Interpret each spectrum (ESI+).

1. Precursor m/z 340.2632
340.263:999[C23H34NO+ precursor] 163.135:199[C11H17N+•] 246.185:152[C16H24NO+ loss of C7H10] 322.252:69[C23H32N+ loss of H2O] 176.143:62[C12H18N+] 162.128:53[C11H16N+] 164.143:32[C11H18N+] 136.112:28[C9H14N+] 174.128:24[C12H16N+] 135.104:23[C9H13N+•] 161.120:20 95.086:17[C7H11+] 124.112:17[C8H14N+] 177.151:16 218.189:16[C15H24N+] 148.112:12[C10H14N+] 105.070:12[C8H9+] 134.096:12[C9H12N+] 93.070:12[C7H9+] 107.085:11[C8H11+] 228.174:11 131.085:10[C10H11+] 229.182:9 143.085:9[C11H11+] 190.159:9[C13H20N+] 230.190:9[C16H24N+] 150.128:9[C10H16N+] 145.101:9[C11H13+] 157.101:8[C12H13+] 149.120:8 81.070:8 91.054:8 200.143:8 119.085:8 175.136:7 160.112:7
Result: Ion C23H34NO+, likely [M+H]+ of C23H33NO; structure open. Eluted at 342 s.

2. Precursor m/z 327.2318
123.044:999[C7H7O2+] 81.070:632[C6H9+] 149.133:460[C11H17+] 95.086:425[C7H11+] 109.101:326[C8H13+] 121.101:275[C9H13+] 163.075:264[C10H11O2+] 327.232:226[C22H31O2+ precursor] 135.117:224[C10H15+] 107.086:221[C8H11+] 163.148:213[C12H19+] 123.117:169[C9H15+] 191.180:164[C14H23+] 93.070:141[C7H9+] 149.060:124[C9H9O2+] 57.070:118 137.060:103[C8H9O2+] 71.086:100 69.070:99 97.101:91[C7H13+] 177.091:85[C11H13O2+] 67.055:77[C5H7+] 83.086:70[C6H11+] 177.164:68[C13H21+] 203.107:64[C13H15O2+] 217.195:59 203.180:58[C15H23+] 161.133:56 175.076:54[C11H11O2+] 161.060:52[C10H9O2+] 217.122:51[C14H17O2+] 55.055:48[C4H7+] 189.091:46[C12H13O2+] 119.086:44[C9H11+] 205.195:41[C15H25+] 85.101:41
Result: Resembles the [M+H]+ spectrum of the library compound (CC(C)=CCCC(C)=CCCC(C)=CCC=C(C)CCc1cc(O)ccc1O, m/z 383.2945); the precursor differs by -C4H8. So [M+H]+ of C22H30O2. Treat the relationship as a lead only. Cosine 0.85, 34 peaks. Eluted at 350 s.

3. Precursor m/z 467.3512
191.179:999[C14H23+] 95.085:135[C7H11+] 135.117:114[C10H15+] 109.101:90[C8H13+] 163.148:86[C12H19+] 163.075:83[C10H11O2+] 123.044:81[C7H7O2+] 139.039:80[C7H7O3+] 121.101:78[C9H13+] 149.132:75[C11H17+] 137.132:55[C10H17+] 107.085:51[C8H11+] 81.070:48[C6H9+] 467.351:33[C31H47O3+ precursor] 123.117:30
Result: Composition C31H47O3+; not identified further. Likely class: Prenol lipids. Eluted at 342 s.

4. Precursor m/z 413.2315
151.075:999[C9H11O2+] 133.065:341[C9H9O+] 177.091:104[C11H13O2+] 95.086:69[C7H11+] 395.222:68[C25H31O4+ loss of H2O] 109.065:67[C7H9O+] 107.085:61[C8H11+] 145.101:61[C11H13+] 219.138:54[C14H19O2+] 93.070:54[C7H9+] 105.070:51[C8H9+] 133.101:50[C10H13+] 119.085:49[C9H11+] 147.080:49[C10H11O+] 109.101:44[C8H13+] 81.070:44[C6H9+] 121.101:42[C9H13+] 159.117:40 163.075:40 135.080:39 161.096:39 131.086:38 137.060:36 171.117:33 191.106:31 123.081:28 147.117:28 199.147:27 245.152:27 173.132:26 185.132:25 203.106:25 205.122:25 149.096:24 149.132:24 149.060:24
Result: Composition C25H33O5+; not identified further. Eluted at 350 s.

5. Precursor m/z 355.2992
109.101:999[C8H13+] 95.086:906[C7H11+] 163.148:846[C12H19+] 123.044:833 355.301:667[C25H39O+ precursor] 135.080:554[C9H11O+] 149.132:504[C11H17+] 107.085:500[C8H11+] 121.101:500[C9H13+] 121.065:476[C8H9O+] 81.070:462[C6H9+] 123.117:372[C9H15+] 135.117:297[C10H15+] 177.164:263[C13H21+] 57.070:254[C4H9+] 67.055:234[C5H7+] 93.070:234[C7H9+] 69.070:220[C5H9+] 83.086:193[C6H11+] 191.179:183[C14H23+] 163.075:167 97.101:165[C7H13+] 71.086:165[C5H11+] 95.049:160[C6H7O+] 137.132:154[C10H17+] 149.059:122 133.101:120[C10H13+] 85.101:112[C6H13+] 119.086:102[C9H11+] 147.080:100[C10H11O+] 55.055:99[C4H7+] 337.290:98[C25H37+ loss of H2O] 149.096:96[C10H13O+] 111.117:94[C8H15+] 145.101:91[C11H13+] 57.034:84[C3H5O+]
Result: Composition C25H39O+; not identified further. Likely class: Prenol lipids. Eluted at 344 s.
Candidates for C25H40O2 [M+H-H2O]+, with the chance of each: CC1(C)CCCC2(C)C1CCC1(C)C(CCc3ccoc3)C(CO)CCC12 (0.07); 3,7,11,15,19-pentamethylicosa-2,6,10,14,18-pentaenoic acid, CC(C)=CCCC(C)=CCCC(C)=CCCC(C)=CCCC(C)=CC(=O)O (0.06); CC1=CCCC2C1(C)CCC(C)C2(C)CCC(CO)CCCc1ccoc1 (0.04); CC(=CCCC(CO)CCCc1ccoc1)CCC1C(C)=CCCC1(C)C (0.03); none of these (0.80)

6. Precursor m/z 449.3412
163.148:999[C12H19+] 123.044:413[C7H7O2+] 449.341:398[C31H45O2+ precursor] 149.132:333[C11H17+] 95.086:211[C7H11+] 109.101:207[C8H13+] 107.085:177[C8H11+] 121.101:164[C9H13+] 191.179:148[C14H23+] 163.075:141[C10H11O2+] 135.117:140[C10H15+] 81.070:135[C6H9+] 177.164:117[C13H21+] 203.179:117[C15H23+] 123.117:112[C9H15+] 149.059:82[C9H9O2+] 161.132:81[C12H17+] 189.091:79[C12H13O2+] 69.070:77[C5H9+] 217.195:71[C16H25+] 119.085:71[C9H11+] 93.070:69[C7H9+] 133.101:67[C10H13+] 175.148:66[C13H19+] 147.117:65[C11H15+] 161.060:64[C10H9O2+] 83.086:57[C6H11+] 189.164:53[C14H21+] 137.060:50[C8H9O2+] 137.132:42[C10H17+] 97.101:41[C7H13+] 175.075:41[C11H11O2+] 177.091:41[C11H13O2+] 203.107:38 245.226:36 105.070:34
Result: Tentative composition C31H45O2+. Likely class: Prenol lipids. Eluted at 341 s.

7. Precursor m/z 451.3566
163.148:999[C12H19+] 123.044:353[C7H7O2+] 149.132:326[C11H17+] 451.357:260[C31H47O2+ precursor] 95.085:140[C7H11+] 107.085:138[C8H11+] 109.101:127[C8H13+] 163.075:104[C10H11O2+] 121.101:102[C9H13+] 81.070:97[C6H9+] 191.179:95[C14H23+] 135.117:90[C10H15+] 177.164:71[C13H21+] 123.117:69[C9H15+] 93.070:63[C7H9+] 69.070:57[C5H9+] 177.091:48[C11H13O2+] 149.060:41[C9H9O2+] 205.195:36 83.086:33 203.179:33 137.060:32 97.101:30 217.195:28 137.132:28 133.101:25 119.086:23 147.116:23 175.148:21 189.164:20
Result: Composition C31H47O2+; not identified further. Likely class: Prenol lipids. Eluted at 341 s.
Candidates, with the chance of each: CC(C)=CCCC(C)=CCCC(C)=CCCC(C)=CCCC(C)(O)CCc1cccc(O)c1O as [M+H-H2O]+ (0.05); coscinoquinol, (rel)-, CC(=CCc1cc(O)ccc1O)CCCC(C)=CCC1C(C)=CCC2C(C)(C)CCCC12C as [M+H]+ (0.05); CC(=CCc1cc(O)ccc1O)CCCC(C)C(O)CC1C(C)=CCC2C(C)(C)CCCC12C as [M+H-H2O]+ (0.05); CC(C)=CCCC(C)=CCCC(C)=CCCC(C)=CCCC1(C)CCc2cc(O)ccc2O1 as [M+H]+ (0.04); none of these (0.81)

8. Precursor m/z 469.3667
163.148:999[C12H19+] 191.179:872[C14H23+] 451.357:493[C31H47O2+ loss of H2O] 123.044:493[C7H7O2+] 149.133:482[C11H17+] 163.075:350[C10H11O2+] 95.086:330[C7H11+] 109.101:329[C8H13+] 123.117:264[C9H15+] 81.070:222[C6H9+] 135.117:177[C10H15+] 137.132:146[C10H17+] 107.086:145[C8H11+] 177.091:142[C11H13O2+] 149.060:135[C9H9O2+] 121.101:122[C9H13+] 205.195:108[C15H25+] 177.164:100[C13H21+] 137.059:79[C8H9O2+] 192.183:78 97.101:77[C7H13+] 259.169:75[C17H23O2+] 69.070:74[C5H9+] 193.196:65 83.086:63[C6H11+] 93.070:60[C7H9+] 119.086:52[C9H11+] 245.153:44[C16H21O2+] 67.055:43[C5H7+] 469.364:42[C31H49O3+ precursor] 203.106:40[C13H15O2+] 111.117:37 217.195:37[C16H25+] 189.091:33[C12H13O2+] 203.180:32[C15H23+] 161.132:30[C12H17+]
Result: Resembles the [M+H-H2O]+ spectrum of Allobetulin (CC1(C)CCC23CCC4(C)C(CCC5C6(C)CCC(O)C(C)(C)C6CCC54C)C2C1OC3, m/z 425.3778); the precursor differs by +CO2. That gives C31H49O3+. Most simply a carboxyl group added, position undetermined. Treat the relationship as a lead only. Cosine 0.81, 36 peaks. Eluted at 346 s.

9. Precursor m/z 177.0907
177.091:999[C11H13O2+ precursor] 121.101:214[C9H13+ loss of C2O2] 107.049:196[C7H7O+ loss of C4H6O] 107.085:151[C8H11+ loss of C3H2O2] 149.060:127[C9H9O2+ loss of C2H4] 95.085:112[C7H11+ loss of C4H2O2] 149.096:90[C10H13O+ loss of CO] 93.070:66[C7H9+ loss of C4H4O2] 123.044:57[C7H7O2+ loss of C4H6] 109.101:56 135.044:53[C8H7O2+ loss of C3H6] 81.070:49[C6H9+ loss of C5H4O2] 135.117:49 69.070:48[C5H9+] 121.065:42[C8H9O+ loss of C3H4O] 162.067:37[C10H10O2+•] 159.080:36[C11H11O+ loss of H2O] 131.085:35[C10H11+ loss of CH2O2] 83.086:29 149.132:21 55.055:20[C4H7+] 79.054:17[C6H7+ loss of C5H6O2] 67.055:16[C5H7+] 148.052:16 68.997:14[C3HO2+] 91.054:12[C7H7+ loss of C4H6O2] 135.080:12[C9H11O+ loss of C2H2O] 55.018:9[C3H3O+] 97.101:9 105.070:8 133.065:5 95.049:5
Result: Composition C11H13O2+; not identified further. Eluted at 347 s.

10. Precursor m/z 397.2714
113.000:999[CH6O4P+] 75.044:404[C3H7O2+] 57.070:202[C4H9+] 71.086:201[C5H11+] 85.101:123[C6H13+] 57.034:67[C3H5O+] 135.080:33 285.278:31 97.101:22 83.086:21 95.086:21
Result: Ion C19H42O6P+, likely [M+H]+ of C19H41O6P; structure open. Likely class: Glycerophospholipids. Eluted at 352 s.
Candidates for C19H41O6P [M+H]+, with the chance of each: CCCCCCCCCCCCCCCOCC(O)COP(=O)(O)OC (in silico) (0.13); none of these (0.87)

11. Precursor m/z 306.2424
306.243:999[C19H32NO2+ precursor] 246.222:193[C17H28N+ loss of C2H4O2] 102.055:76[C4H8NO2+] 264.232:71[C17H30NO+ loss of C2H2O] 95.086:39[C7H11+] 109.101:32[C8H13+] 107.085:25[C8H11+] 84.081:24[C5H10N+] 81.070:20[C6H9+] 121.101:16[C9H13+] 93.070:15[C7H9+] 119.086:15[C9H11+] 88.039:15[C3H6NO2+] 67.055:14[C5H7+] 133.102:14[C10H13+] 98.096:13[C6H12N+] 288.232:12[C19H30NO+ loss of H2O] 79.054:12[C6H7+] 69.070:11[C5H9+] 70.065:11[C4H8N+] 147.117:11[C11H15+] 84.045:10[C4H6NO+] 105.070:8[C8H9+] 96.081:8[C6H10N+] 288.269:8 149.132:8[C11H17+] 128.071:8 135.117:7 83.086:7 137.060:7 112.112:7 91.054:6 114.055:6 159.117:5 168.042:5 97.101:5
Result: Composition C19H32NO2+; not identified further. Eluted at 342 s.

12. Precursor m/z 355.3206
355.320:999[C22H43O3+ precursor] 95.086:786[C7H11+] 109.101:767[C8H13+] 57.070:607[C4H9+] 123.044:501 71.086:477[C5H11+] 81.070:438[C6H9+] 163.148:415[C12H19+] 123.117:309[C9H15+] 121.101:305[C9H13+] 135.080:285[C9H11O+] 107.086:284[C8H11+] 149.133:268[C11H17+] 85.101:265[C6H13+] 69.070:265[C5H9+] 97.101:263[C7H13+] 121.065:261[C8H9O+] 83.086:239[C6H11+] 67.055:218[C5H7+] 57.034:207[C3H5O+] 135.117:186[C10H15+] 93.070:148[C7H9+] 111.117:127[C8H15+] 177.163:124[C13H21+] 55.055:113[C4H7+] 137.133:105[C10H17+] 95.049:99[C6H7O+] 163.075:95 191.179:94[C14H23+] 133.101:78[C10H13+] 149.060:72 147.081:66 137.060:63 119.085:62[C9H11+] 81.034:55[C5H5O+] 151.149:55[C11H19+]
Result: Composition C22H43O3+; not identified further. Eluted at 348 s.

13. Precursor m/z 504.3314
110.096:999[C7H12N+] 504.331:768[C29H46NO6+ precursor] 486.321:167[C29H44NO5+ loss of H2O] 81.034:103[C5H5O+] 109.065:87[C7H9O+] 93.070:50[C7H9+] 161.096:50[C11H13O+] 430.332:50[C27H44NO3+ loss of C2H2O3] 81.070:33 164.142:32 107.085:31 95.086:30 86.096:25 180.175:24 184.073:24
Result: Composition C29H46NO6+; not identified further. Eluted at 346 s.

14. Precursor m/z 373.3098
95.086:999[C7H11+] 109.101:847[C8H13+] 135.080:625[C9H11O+] 121.101:560[C9H13+] 81.070:506[C6H9+] 355.300:488[C25H39O+ loss of H2O] 123.117:476[C9H15+] 121.065:456[C8H9O+] 107.086:443[C8H11+] 163.148:434[C12H19+] 149.132:417[C11H17+] 135.117:415[C10H15+] 373.313:307[C25H41O2+ precursor] 93.070:281[C7H9+] 83.086:263[C6H11+] 137.132:257[C10H17+] 177.164:251[C13H21+] 69.070:247[C5H9+] 191.180:225[C14H23+] 133.101:205[C10H13+] 81.034:186[C5H5O+] 119.086:185[C9H11+] 95.049:173[C6H7O+] 67.054:173[C5H7+] 147.117:172[C11H15+] 97.101:150[C7H13+] 145.101:145[C11H13+] 147.080:141[C10H11O+] 149.096:137[C10H13O+] 205.195:135[C15H25+] 161.132:133[C12H17+] 173.132:126[C13H17+] 131.085:124[C10H11+] 111.117:121[C8H15+] 159.117:114[C12H15+] 91.054:102[C7H7+]
Result: Composition C25H41O2+; not identified further. Likely class: Prenol lipids. Eluted at 349 s.

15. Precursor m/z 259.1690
123.044:999[C7H7O2+] 259.169:508[C17H23O2+ precursor] 123.117:391[C9H15+] 149.060:333[C9H9O2+] 163.075:293[C10H11O2+ loss of C7H12] 95.086:241[C7H11+] 81.070:240[C6H9+] 175.075:178[C11H11O2+ loss of C6H12] 109.101:174[C8H13+] 137.060:153[C8H9O2+] 161.060:134[C10H9O2+ loss of C7H14] 189.091:118[C12H13O2+ loss of C5H10] 203.106:105[C13H15O2+ loss of C4H8] 177.091:104[C11H13O2+ loss of C6H10] 137.132:78[C10H17+] 67.055:77[C5H7+] 149.133:72[C11H17+] 97.101:71[C7H13+] 69.070:67[C5H9+] 147.044:52[C9H7O2+] 135.117:48[C10H15+] 121.065:47[C8H9O+] 107.086:44[C8H11+] 55.055:38 93.070:34 135.044:33 121.101:33 135.080:29 83.086:29 163.148:28 111.117:26 217.123:24 107.049:23 191.107:22 231.138:21
Result: Composition C17H23O2+; not identified further. Eluted at 345 s.

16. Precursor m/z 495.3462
169.049:999[C8H9O4+] 163.148:801[C12H19+] 191.179:312[C14H23+] 149.132:293[C11H17+] 95.085:283[C7H11+] 109.101:282[C8H13+] 135.117:251[C10H15+] 495.347:227[C32H47O4+ precursor] 107.085:215[C8H11+] 121.101:190[C9H13+] 81.070:175[C6H9+] 184.073:146[C9H12O4+•] 119.086:136[C9H11+] 123.117:129[C9H15+] 161.132:126[C12H17+] 175.148:120[C13H19+] 133.101:120[C10H13+] 201.163:117[C15H21+] 217.195:116[C16H25+] 147.117:115[C11H15+] 189.163:107[C14H21+] 159.117:99[C12H15+] 93.070:97[C7H9+] 177.164:87[C13H21+] 209.081:87[C11H13O4+] 69.070:85[C5H9+] 203.179:79[C15H23+] 105.070:69[C8H9+] 187.147:63[C14H19+] 245.226:62[C18H29+] 137.132:56[C10H17+] 167.034:53[C8H7O4+] 215.180:51[C16H23+] 67.055:51[C5H7+] 145.101:50[C11H13+] 173.133:49[C13H17+]
Result: Tentative composition C32H47O4+. Eluted at 344 s.

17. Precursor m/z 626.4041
280.082:999[C13H14NO6+] 191.179:169[C14H23+] 144.065:133[C6H10NO3+] 608.397:112 236.092:99[C12H14NO4+] 218.081:77[C12H12NO3+] 95.086:74[C7H11+] 564.405:62[C36H54NO4+ loss of CH2O3] 626.402:61[C37H56NO7+ precursor] 420.201:59[C22H30NO7+] 163.148:56[C12H19+] 149.133:47[C11H17+] 109.101:46[C8H13+] 135.117:43[C10H15+] 81.070:40[C6H9+] 121.101:40[C9H13+] 107.085:33 192.182:32 252.086:28 69.070:24 268.081:24 123.118:21
Result: Tentative composition C37H56NO7+. Eluted at 353 s.

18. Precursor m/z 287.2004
123.044:999[C7H7O2+] 109.101:415[C8H13+] 95.086:355[C7H11+] 287.200:286[C19H27O2+ precursor] 163.075:236[C10H11O2+] 137.060:198[C8H9O2+] 81.070:192[C6H9+] 149.060:187[C9H9O2+] 123.117:175[C9H15+] 177.091:164[C11H13O2+] 177.164:129[C13H21+] 163.148:105[C12H19+] 97.101:96[C7H13+] 161.060:96[C10H9O2+] 69.070:94[C5H9+] 67.055:85[C5H7+] 121.101:79[C9H13+] 231.138:76[C15H19O2+ loss of C4H8] 151.148:73[C11H19+] 107.085:73[C8H11+] 175.075:69[C11H11O2+] 83.086:67[C6H11+] 203.106:65[C13H15O2+ loss of C6H12] 217.122:60[C14H17O2+ loss of C5H10] 189.091:57[C12H13O2+ loss of C7H14] 137.133:55[C10H17+] 149.132:51[C11H17+] 135.117:43[C10H15+] 93.070:42[C7H9+] 191.106:39 107.049:34 151.075:33 269.226:33 111.117:31 55.055:30 135.044:29
Result: Composition C19H27O2+; not identified further. Eluted at 352 s.

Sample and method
Source given for the study: environmental samples
Mass spectrometer: Q Exactive
Method: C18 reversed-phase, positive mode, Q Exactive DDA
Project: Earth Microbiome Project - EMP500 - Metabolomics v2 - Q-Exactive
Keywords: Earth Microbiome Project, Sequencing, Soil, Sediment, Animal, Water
